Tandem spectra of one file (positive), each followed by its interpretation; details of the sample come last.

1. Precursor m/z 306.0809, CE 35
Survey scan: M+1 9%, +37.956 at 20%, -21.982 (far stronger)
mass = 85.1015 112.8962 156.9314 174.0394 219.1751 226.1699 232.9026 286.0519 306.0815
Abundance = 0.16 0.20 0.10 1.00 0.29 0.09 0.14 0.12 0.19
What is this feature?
C10H13N5NaO5+; most likely C10H13N5O5 as [M+Na]+. No structure assigned. Likely class: Purine nucleosides. Estimated probability 0.94. RT 4.9 min.
Annotated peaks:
- 174.0394 C5H5N5NaO+
- 306.0815 precursor
Structure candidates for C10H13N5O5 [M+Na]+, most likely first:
- Guanosine, Nc1nc2c(ncn2C2OC(CO)C(O)C2O)c(=O)[nH]1 0.23
- Crotonoside, Nc1nc(O)nc2c1ncn2C1OC(CO)C(O)C1O 0.04
- 9-pentofuranosyl-9H-purin-6-amine 1-oxide, N=c1c2ncn(C3OC(CO)C(O)C3O)c2ncn1O 0.04
- something else 0.69

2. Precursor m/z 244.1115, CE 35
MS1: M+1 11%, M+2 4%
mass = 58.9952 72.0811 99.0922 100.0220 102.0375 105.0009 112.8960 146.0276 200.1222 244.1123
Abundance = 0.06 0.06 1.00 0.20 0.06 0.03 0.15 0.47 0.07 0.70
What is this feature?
Best ion formula, uncertain: C10H18N3O2S+. Estimated probability 0.81. RT 4.9 min.
Annotated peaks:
- 58.9952 C2H3S+
- 72.0811 C4H10N+
- 99.0922 C5H11N2+
- 100.0220 C4H6NS+
- 102.0375 C4H8NS+
- 146.0276 C5H8NO2S+ (loss of C5H10N2)
- 200.1222 C9H18N3S+ (loss of CO2)
- 244.1123 precursor

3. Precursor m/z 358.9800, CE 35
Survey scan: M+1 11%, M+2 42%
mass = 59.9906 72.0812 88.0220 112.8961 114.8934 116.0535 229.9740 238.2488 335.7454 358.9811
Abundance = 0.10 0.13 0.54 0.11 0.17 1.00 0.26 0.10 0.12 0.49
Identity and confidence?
No confident match or formula. RT 5.0 min.

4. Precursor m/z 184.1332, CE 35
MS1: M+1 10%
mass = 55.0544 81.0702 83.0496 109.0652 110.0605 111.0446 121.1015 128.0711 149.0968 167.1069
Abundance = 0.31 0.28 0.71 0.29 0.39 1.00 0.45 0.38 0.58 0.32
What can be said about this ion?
Ion formula C10H18NO2+; adduct and structure open. Estimated probability 0.97. RT 5.0 min.
Annotated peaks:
- 55.0544 C4H7+
- 81.0702 C6H9+
- 83.0496 C5H7O+
- 109.0652 C7H9O+ (loss of C3H9NO)
- 110.0605 C6H8NO+ (loss of C4H10O)
- 111.0446 C6H7O2+ (loss of C4H11N)
- 121.1015 C9H13+ (loss of CH5NO2)
- 128.0711 C6H10NO2+ (loss of C4H8)
- 149.0968 C10H13O+ (loss of H2O + NH3)
- 167.1069 C10H15O2+ (loss of NH3)

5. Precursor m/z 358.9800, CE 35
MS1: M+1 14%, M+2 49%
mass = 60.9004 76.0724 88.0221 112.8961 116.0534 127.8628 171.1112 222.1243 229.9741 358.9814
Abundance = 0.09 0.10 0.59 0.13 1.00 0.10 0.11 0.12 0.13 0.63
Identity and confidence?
No confident match or formula. RT 5.2 min.

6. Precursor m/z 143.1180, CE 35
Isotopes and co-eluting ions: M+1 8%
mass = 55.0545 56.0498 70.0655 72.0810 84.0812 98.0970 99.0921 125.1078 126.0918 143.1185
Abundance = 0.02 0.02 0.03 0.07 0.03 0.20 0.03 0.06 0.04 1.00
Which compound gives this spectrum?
C7H15N2O+; most likely C7H14N2O as [M+H]+. No structure assigned. Estimated probability 0.89. RT 5.2 min.
Annotated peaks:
- 55.0545 C4H7+ (loss of C3H8N2O)
- 56.0498 C3H6N+ (loss of C4H9NO)
- 70.0655 C4H8N+ (loss of C3H7NO)
- 72.0810 C4H10N+ (loss of C3H5NO)
- 84.0812 C5H10N+ (loss of C2H5NO)
- 98.0970 C6H12N+ (loss of CH3NO)
- 99.0921 C5H11N2+ (loss of C2H4O)
- 125.1078 C7H13N2+ (loss of H2O)
- 126.0918 C7H12NO+ (loss of NH3)
- 143.1185 precursor

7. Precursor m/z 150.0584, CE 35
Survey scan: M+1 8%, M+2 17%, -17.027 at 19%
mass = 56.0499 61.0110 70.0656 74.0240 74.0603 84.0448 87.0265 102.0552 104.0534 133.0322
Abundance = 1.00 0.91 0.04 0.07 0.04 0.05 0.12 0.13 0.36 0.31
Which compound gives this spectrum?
Putatively Methionine (C5H11NO2S, [M+H]+): CSCCC(N)C(=O)O Regioisomers cannot be ruled out by MS2. RT 5.2 min.
Annotated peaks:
- 56.0499 C3H6N+ (loss of C2H6O2S)
- 61.0110 C2H5S+ (loss of C3H7NO2)
- 74.0240 C2H4NO2+ (loss of C3H8S)
- 74.0603 C3H8NO+ (loss of C2H4OS)
- 84.0448 C4H6NO+ (loss of CH6OS)
- 87.0265 C4H7S+ (loss of CH5NO2)
- 102.0552 C4H8NO2+ (loss of CH4S)
- 104.0534 C4H10NS+ (loss of CH2O2)
- 133.0322 C5H9O2S+ (loss of NH3)

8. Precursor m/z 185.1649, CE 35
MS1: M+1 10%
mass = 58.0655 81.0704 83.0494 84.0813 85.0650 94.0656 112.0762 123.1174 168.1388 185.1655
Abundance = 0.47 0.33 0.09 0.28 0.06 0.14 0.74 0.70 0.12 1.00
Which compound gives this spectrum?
Ion formula C10H21N2O+; adduct and structure open. Estimated probability 1.00. RT 5.5 min.
Annotated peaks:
- 58.0655 C3H8N+
- 81.0704 C6H9+
- 83.0494 C5H7O+
- 84.0813 C5H10N+
- 85.0650 C5H9O+
- 94.0656 C6H8N+ (loss of C4H13NO)
- 112.0762 C6H10NO+ (loss of C4H11N)
- 123.1174 C9H15+ (loss of CH6N2O)
- 168.1388 C10H18NO+ (loss of NH3)
- 185.1655 precursor

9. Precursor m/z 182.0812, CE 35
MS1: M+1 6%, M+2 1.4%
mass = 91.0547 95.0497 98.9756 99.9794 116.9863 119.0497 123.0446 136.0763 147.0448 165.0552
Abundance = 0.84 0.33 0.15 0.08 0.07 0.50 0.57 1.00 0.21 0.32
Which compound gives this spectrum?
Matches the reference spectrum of Tyrosine. Formula C9H11NO3, ion [M+H]+, structure NC(Cc1ccc(O)cc1)C(=O)O. RT 5.5 min.
Annotated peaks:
- 91.0547 C7H7+ (loss of C2H5NO3)
- 95.0497 C6H7O+ (loss of C3H5NO2)
- 119.0497 C8H7O+ (loss of CH5NO2)
- 123.0446 C7H7O2+ (loss of C2H5NO)
- 136.0763 C8H10NO+ (loss of CH2O2)
- 147.0448 C9H7O2+ (loss of H2O + NH3)
- 165.0552 C9H9O3+ (loss of NH3)

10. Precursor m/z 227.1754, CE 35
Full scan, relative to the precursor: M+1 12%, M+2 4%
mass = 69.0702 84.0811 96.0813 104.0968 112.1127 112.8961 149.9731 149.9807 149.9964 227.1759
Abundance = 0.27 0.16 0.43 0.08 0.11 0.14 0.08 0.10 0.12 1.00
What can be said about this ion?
Ion formula C12H23N2O2+; adduct and structure open. Estimated probability 0.91. RT 5.7 min.
Annotated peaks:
- 69.0702 C5H9+
- 84.0811 C5H10N+
- 96.0813 C6H10N+
- 112.1127 C7H14N+
- 227.1759 precursor

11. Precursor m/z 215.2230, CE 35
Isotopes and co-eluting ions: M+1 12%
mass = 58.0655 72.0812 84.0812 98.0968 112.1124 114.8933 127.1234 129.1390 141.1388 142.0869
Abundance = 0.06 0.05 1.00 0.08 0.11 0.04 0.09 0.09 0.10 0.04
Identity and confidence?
C11H27N4+; most likely C11H26N4 as [M+H]+. No structure assigned. Likely class: Organonitrogen compounds. Estimated probability 0.98. RT 5.8 min.
Annotated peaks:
- 58.0655 C3H8N+
- 72.0812 C4H10N+
- 84.0812 C5H10N+
- 98.0968 C6H12N+
- 112.1124 C7H14N+
- 127.1234 C7H15N2+ (loss of C4H12N2)
- 129.1390 C7H17N2+ (loss of C4H10N2)
- 141.1388 C8H17N2+ (loss of C3H10N2)
Structure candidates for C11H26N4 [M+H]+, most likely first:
- C=NCCCNCCCCNCCCN 0.23
- 1,4,8,12-tetrazacyclopentadecane, C1CNCCCNCCNCCCNC1 0.06
- 1,4,7,11-tetrazacyclopentadecane, C1CCNCCNCCNCCCNC1 0.04
- something else 0.67

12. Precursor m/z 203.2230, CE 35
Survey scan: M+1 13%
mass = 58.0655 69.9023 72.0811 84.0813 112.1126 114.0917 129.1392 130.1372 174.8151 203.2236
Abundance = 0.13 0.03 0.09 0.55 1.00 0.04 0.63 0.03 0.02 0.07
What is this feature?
C10H26N4, seen as [M+H]+. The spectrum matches Spermine, NCCCNCCCCNCCCN (MSI level 2). RT 5.8 min.
Annotated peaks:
- 58.0655 C3H8N+
- 72.0811 C4H10N+
- 84.0813 C5H10N+
- 129.1392 C7H17N2+ (piece *CCCCNCCCN)
- 203.2236 precursor

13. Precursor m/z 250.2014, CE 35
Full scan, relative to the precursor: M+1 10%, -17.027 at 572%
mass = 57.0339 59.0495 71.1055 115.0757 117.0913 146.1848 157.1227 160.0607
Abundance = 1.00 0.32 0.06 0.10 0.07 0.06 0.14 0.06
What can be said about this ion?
Best ion formula, uncertain: C12H28NO4+. Estimated probability 0.67. RT 5.8 min.
Annotated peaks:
- 57.0339 C3H5O+
- 59.0495 C3H7O+
- 115.0757 C6H11O2+
- 117.0913 C6H13O2+
- 157.1227 C9H17O2+ (loss of C3H11NO2)

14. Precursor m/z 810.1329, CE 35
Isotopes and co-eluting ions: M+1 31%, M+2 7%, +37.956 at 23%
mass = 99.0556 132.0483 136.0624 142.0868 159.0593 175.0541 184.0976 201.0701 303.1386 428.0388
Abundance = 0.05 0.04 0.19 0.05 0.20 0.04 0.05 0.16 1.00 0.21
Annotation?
[M+H]+ of C23H38N7O17P3S. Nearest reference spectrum Acetyl-CoA, CC(=O)SCCNC(=O)CCNC(=O)C(O)C(C)(C)COP(=O)(O)OP(=O)(O)OCC1OC(n2cnc3c(N)ncnc32)C(O)C1OP(=O)(O)O; the fit is partial, so an isomer is as likely. RT 5.9 min.
Annotated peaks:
- 136.0624 C5H6N5+
- 159.0593 C6H11N2OS+

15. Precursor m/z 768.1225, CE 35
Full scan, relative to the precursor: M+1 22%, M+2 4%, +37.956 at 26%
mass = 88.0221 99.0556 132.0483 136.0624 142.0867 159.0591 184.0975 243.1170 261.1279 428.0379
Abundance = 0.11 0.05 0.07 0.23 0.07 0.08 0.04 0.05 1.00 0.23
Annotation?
[M+H]+, C21H36N7O16P3S, c12ncnc(N)c1ncn2C1OC(COP(=O)(O)OP(=O)(O)OCC(C)(C)C(O)C(=O)NCCC(=O)NCCS)C(OP(=O)(O)O)C1O, Coenzyme a [level 2]. RT 6.0 min.
Annotated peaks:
- 88.0221 C3H6NS+
- 99.0556 C4H7N2O+
- 132.0483 C5H10NOS+ (piece *CCC(=O)NCCS)
- 136.0624 C5H6N5+ protonated adenine
- 159.0591 C6H11N2OS+

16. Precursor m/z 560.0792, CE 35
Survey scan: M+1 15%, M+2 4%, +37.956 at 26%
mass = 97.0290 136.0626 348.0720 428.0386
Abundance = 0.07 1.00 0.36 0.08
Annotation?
Adenosine 5'-diphosphoribose, Nc1ncnc2c1ncn2C1OC(COP(=O)(O)OP(=O)(O)OCC(O)C(O)C(O)C=O)C(O)C1O or a close isomer (C15H23N5O14P2, [M+H]+). Estimated probability 1.00. RT 6.0 min.
Annotated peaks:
- 97.0290 C5H5O2+
- 136.0626 C5H6N5+
- 428.0386 C10H16N5O10P2+
Structure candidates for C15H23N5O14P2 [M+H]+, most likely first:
- Adenosine 5'-diphosphoribose, Nc1ncnc2c1ncn2C1OC(COP(=O)(O)OP(=O)(O)OCC2OC(O)C(O)C2O)C(O)C1O 0.13
- something else 0.87

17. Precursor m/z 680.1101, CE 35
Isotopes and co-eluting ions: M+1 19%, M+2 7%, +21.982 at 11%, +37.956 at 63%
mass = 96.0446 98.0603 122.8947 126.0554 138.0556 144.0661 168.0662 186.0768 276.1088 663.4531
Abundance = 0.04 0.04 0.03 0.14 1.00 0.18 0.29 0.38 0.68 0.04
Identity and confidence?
C20H32N3O19P2+; most likely C20H31N3O19P2 as [M+H]+. No structure assigned. Likely class: Pyrimidine nucleotides. Estimated probability 0.97. RT 6.0 min.
Annotated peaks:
- 98.0603 C5H8NO+
- 126.0554 C6H8NO2+
- 138.0556 C7H8NO2+
- 144.0661 C6H10NO3+
- 168.0662 C8H10NO3+
- 186.0768 C8H12NO4+
Structure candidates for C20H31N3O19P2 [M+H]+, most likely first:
- UDP-N-acetylmuramic acid, CC(=O)NC1C(OP(=O)(O)OP(=O)(O)OCC2OC(n3ccc(=O)[nH]c3=O)C(O)C2O)OC(CO)C(O)C1OC(C)C(=O)O 0.46
- CC(=O)NC1C(OP(=O)(O)OP(=O)(O)OCC2OC(n3ccc(=O)[nH]c3=O)C(O)C2O)OC(CO)C(O)C1OC(=O)CCO 0.07
- something else 0.47

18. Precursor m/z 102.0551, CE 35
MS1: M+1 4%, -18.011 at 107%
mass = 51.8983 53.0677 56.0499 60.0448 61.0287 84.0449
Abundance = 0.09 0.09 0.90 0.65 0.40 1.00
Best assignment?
Ion formula C4H8NO2+; adduct and structure open. May be an in-source fragment. Estimated probability 1.00. RT 6.0 min.
Annotated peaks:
- 56.0499 C3H6N+ (loss of CH2O2)
- 60.0448 C2H6NO+ (loss of C2H2O)
- 61.0287 C2H5O2+ (loss of C2H3N)
- 84.0449 C4H6NO+ (loss of H2O)

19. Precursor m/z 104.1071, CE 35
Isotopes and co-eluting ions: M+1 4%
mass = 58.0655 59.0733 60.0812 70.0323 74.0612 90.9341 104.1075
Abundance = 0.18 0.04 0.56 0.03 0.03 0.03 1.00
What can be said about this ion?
Best structure, with high confidence: Choline, C[N+](C)(C)CCO (C5H14NO, [M]+). Likely class: Organonitrogen compounds. Estimated probability 0.93. RT 6.1 min.
Annotated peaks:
- 58.0655 C3H8N+ dimethyliminium
- 60.0812 C3H10N+ protonated trimethylamine
- 74.0612 C3H8NO+ (loss of C2H6)
- 104.1075 precursor
Structure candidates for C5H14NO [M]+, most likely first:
- Choline, C[N+](C)(C)CCO 0.93
- something else 0.07

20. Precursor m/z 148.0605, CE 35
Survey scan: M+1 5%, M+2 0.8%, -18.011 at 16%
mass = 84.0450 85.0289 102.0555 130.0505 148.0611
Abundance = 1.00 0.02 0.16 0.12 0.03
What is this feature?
Best structure, with high confidence: glutamic acid, NC(CCC(=O)O)C(=O)O (C5H9NO4, [M+H]+). Estimated probability 0.94. RT 6.1 min.
Annotated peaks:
- 84.0450 C4H6NO+ (loss of CH2O2 + H2O)
- 102.0555 C4H8NO2+ (loss of CH2O2)
- 130.0505 C5H8NO3+ (loss of H2O)
- 148.0611 precursor
Structure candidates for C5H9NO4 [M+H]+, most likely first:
- glutamic acid, NC(CCC(=O)O)C(=O)O 0.94
- something else 0.06

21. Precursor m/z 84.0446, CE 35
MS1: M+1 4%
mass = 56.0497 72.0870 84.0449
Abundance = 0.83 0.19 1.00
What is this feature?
Ion formula C4H6NO+; adduct and structure open. May be an in-source fragment. Estimated probability 1.00. RT 6.1 min.
Annotated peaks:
- 56.0497 C3H6N+ (loss of CO)
- 84.0449 precursor

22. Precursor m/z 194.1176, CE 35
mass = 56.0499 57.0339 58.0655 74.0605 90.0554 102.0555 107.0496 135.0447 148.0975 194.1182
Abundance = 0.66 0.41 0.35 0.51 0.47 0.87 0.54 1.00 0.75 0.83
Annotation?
Ion formula C11H16NO2+; adduct and structure open. Estimated probability 1.00. RT 6.1 min.
Annotated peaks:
- 56.0499 C3H6N+
- 57.0339 C3H5O+
- 58.0655 C3H8N+
- 74.0605 C3H8NO+
- 90.0554 C3H8NO2+
- 102.0555 C4H8NO2+ (loss of C7H8)
- 107.0496 C7H7O+ (loss of C4H9NO)
- 135.0447 C8H7O2+ (loss of C3H9N)
- 194.1182 precursor
Structure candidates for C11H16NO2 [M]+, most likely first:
- (4-carboxyphenyl)methyl-trimethylazanium, C[N+](C)(C)Cc1ccc(C(=O)O)cc1 0.18
- something else 0.82

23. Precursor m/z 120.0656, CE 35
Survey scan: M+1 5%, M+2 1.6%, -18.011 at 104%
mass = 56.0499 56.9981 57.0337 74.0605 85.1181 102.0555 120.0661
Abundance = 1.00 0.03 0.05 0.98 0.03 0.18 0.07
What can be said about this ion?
C4H10NO3+; most likely C4H9NO3 as [M+H]+. No structure assigned. Likely class: Carboxylic acids and derivatives. Estimated probability 1.00. RT 6.1 min.
Annotated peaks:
- 56.0499 C3H6N+ (loss of CH2O2 + H2O)
- 57.0337 C3H5O+ (loss of CH5NO2)
- 74.0605 C3H8NO+ (loss of CH2O2)
- 102.0555 C4H8NO2+ (loss of H2O)
- 120.0661 precursor
Structure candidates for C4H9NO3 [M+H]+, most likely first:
- threonine, CC(O)C(N)C(=O)O 0.16
- something else 0.84

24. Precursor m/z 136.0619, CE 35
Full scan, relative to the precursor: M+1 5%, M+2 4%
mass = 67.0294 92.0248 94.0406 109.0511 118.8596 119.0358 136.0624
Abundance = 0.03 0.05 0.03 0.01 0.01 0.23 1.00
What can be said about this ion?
[M+H]+ of Adenine (C5H5N5); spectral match. Nc1ncnc2[nH]cnc12 Isomers are not excluded. Belongs to Organoheterocyclic compounds > Imidazopyrimidines. RT 6.2 min.
Annotated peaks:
- 67.0294 C3H3N2+ (loss of C2H3N3)
- 92.0248 C4H2N3+ (loss of CH4N2)
- 94.0406 C4H4N3+ (loss of CH2N2)
- 109.0511 C4H5N4+ (loss of HCN)
- 119.0358 C5H3N4+ (loss of NH3)
- 136.0624 precursor

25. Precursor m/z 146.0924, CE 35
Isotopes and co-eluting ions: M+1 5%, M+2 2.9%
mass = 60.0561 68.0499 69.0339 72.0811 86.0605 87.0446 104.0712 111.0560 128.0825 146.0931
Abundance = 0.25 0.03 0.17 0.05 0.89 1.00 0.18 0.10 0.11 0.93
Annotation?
Putatively 4-guanidinobutanoic acid (C5H11N3O2, [M+H]+): N(CCCC(=O)O)=C(N)N A positional isomer or stereoisomer could give the same spectrum. RT 6.2 min.
Annotated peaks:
- 69.0339 C4H5O+ (loss of CH7N3O)
- 86.0605 C4H8NO+ (loss of CH4N2O)
- 87.0446 C4H7O2+ (piece *CCCC(=O)O)
- 104.0712 C4H10NO2+ (loss of CH2N2)
- 111.0560 C5H7N2O+ (loss of H2O + NH3)
- 128.0825 C5H10N3O+ (loss of H2O)
- 146.0931 precursor

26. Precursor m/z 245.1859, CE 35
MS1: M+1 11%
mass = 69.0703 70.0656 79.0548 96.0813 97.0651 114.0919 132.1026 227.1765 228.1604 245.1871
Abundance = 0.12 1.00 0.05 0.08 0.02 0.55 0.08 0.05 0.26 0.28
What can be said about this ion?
Ion formula C12H25N2O3+; adduct and structure open. Estimated probability 0.99. RT 6.2 min.
Annotated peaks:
- 69.0703 C5H9+
- 70.0656 C4H8N+
- 79.0548 C6H7+
- 96.0813 C6H10N+
- 114.0919 C6H12NO+
- 132.1026 C6H14NO2+
- 227.1765 C12H23N2O2+ (loss of H2O)
- 228.1604 C12H22NO3+ (loss of NH3)
- 245.1871 precursor

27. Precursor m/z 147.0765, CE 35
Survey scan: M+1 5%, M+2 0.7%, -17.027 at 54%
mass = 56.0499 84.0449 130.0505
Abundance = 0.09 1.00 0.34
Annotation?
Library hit: Glutamine; C5H10N2O3; [M+H]+; N=C(O)CCC(N)C(=O)O. A positional isomer or stereoisomer could give the same spectrum. RT 6.3 min.
Annotated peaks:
- 56.0499 C3H6N+ (loss of C2H5NO3)
- 84.0449 C4H6NO+ (loss of CH5NO2)
- 130.0505 C5H8NO3+ (loss of NH3)

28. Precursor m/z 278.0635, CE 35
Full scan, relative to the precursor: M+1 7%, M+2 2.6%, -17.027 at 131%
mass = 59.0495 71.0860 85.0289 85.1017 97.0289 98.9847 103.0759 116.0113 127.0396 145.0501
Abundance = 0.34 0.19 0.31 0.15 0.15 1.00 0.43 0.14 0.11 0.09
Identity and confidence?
C6H17NO9P+; most likely C6H13O9P as [M+NH4]+. No structure assigned. Estimated probability 0.98. RT 6.3 min.
Annotated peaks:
- 59.0495 C3H7O+
- 71.0860 C5H11+
- 85.0289 C4H5O2+
- 85.1017 C6H13+
- 97.0289 C5H5O2+
- 98.9847 H4O4P+
- 103.0759 C5H11O2+
- 127.0396 C6H7O3+
- 145.0501 C6H9O4+
Structure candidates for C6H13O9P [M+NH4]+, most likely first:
- Glucose 6-phosphate, O=P(O)(O)OCC1OC(O)C(O)C(O)C1O 0.45
- something else 0.55

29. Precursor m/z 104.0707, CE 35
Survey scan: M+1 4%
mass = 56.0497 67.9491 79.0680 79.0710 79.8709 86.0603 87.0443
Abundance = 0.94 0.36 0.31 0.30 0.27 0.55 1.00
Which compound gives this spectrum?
Ion formula C4H10NO2+; adduct and structure open. Estimated probability 0.98. RT 6.3 min.
Annotated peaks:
- 56.0497 C3H6N+ (loss of CH4O2)
- 86.0603 C4H8NO+ (loss of H2O)
- 87.0443 C4H7O2+ (loss of NH3)
Structure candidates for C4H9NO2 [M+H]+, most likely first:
- (2-aminooxetan-2-yl)methanol, NC1(CO)CCO1 0.14
- gamma-Aminobutyric acid, NCCCC(=O)O 0.06
- CC=C(C)N(O)O 0.04
- something else 0.76

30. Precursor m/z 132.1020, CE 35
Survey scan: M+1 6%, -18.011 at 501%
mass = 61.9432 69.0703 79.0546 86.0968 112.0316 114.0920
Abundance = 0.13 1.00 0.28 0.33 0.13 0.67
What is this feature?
C6H14NO2+; most likely C6H13NO2 as [M+H]+. No structure assigned. Likely class: Fatty Acyls. Estimated probability 0.94. RT 6.4 min.
Annotated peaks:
- 69.0703 C5H9+ (loss of CH5NO2)
- 79.0546 C6H7+ (loss of 2 H2O + NH3)
- 86.0968 C5H12N+ (loss of CH2O2)
- 114.0920 C6H12NO+ (loss of H2O)
Structure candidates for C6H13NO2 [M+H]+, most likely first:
- Aminocaproic acid, NCCCCCC(=O)O 0.44
- 5-amino-3-methylpentanoic acid, CC(CCN)CC(=O)O 0.04
- something else 0.52

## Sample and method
Organism: Vibrio cholerae
Instrument: Thermo Fusion Orbitrap
Study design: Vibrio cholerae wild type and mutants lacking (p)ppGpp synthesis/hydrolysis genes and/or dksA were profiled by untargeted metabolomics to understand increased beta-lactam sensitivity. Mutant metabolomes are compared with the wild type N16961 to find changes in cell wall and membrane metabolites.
Material: bacterial cells
Strain: N16961 background
Method: hilic pos
Sample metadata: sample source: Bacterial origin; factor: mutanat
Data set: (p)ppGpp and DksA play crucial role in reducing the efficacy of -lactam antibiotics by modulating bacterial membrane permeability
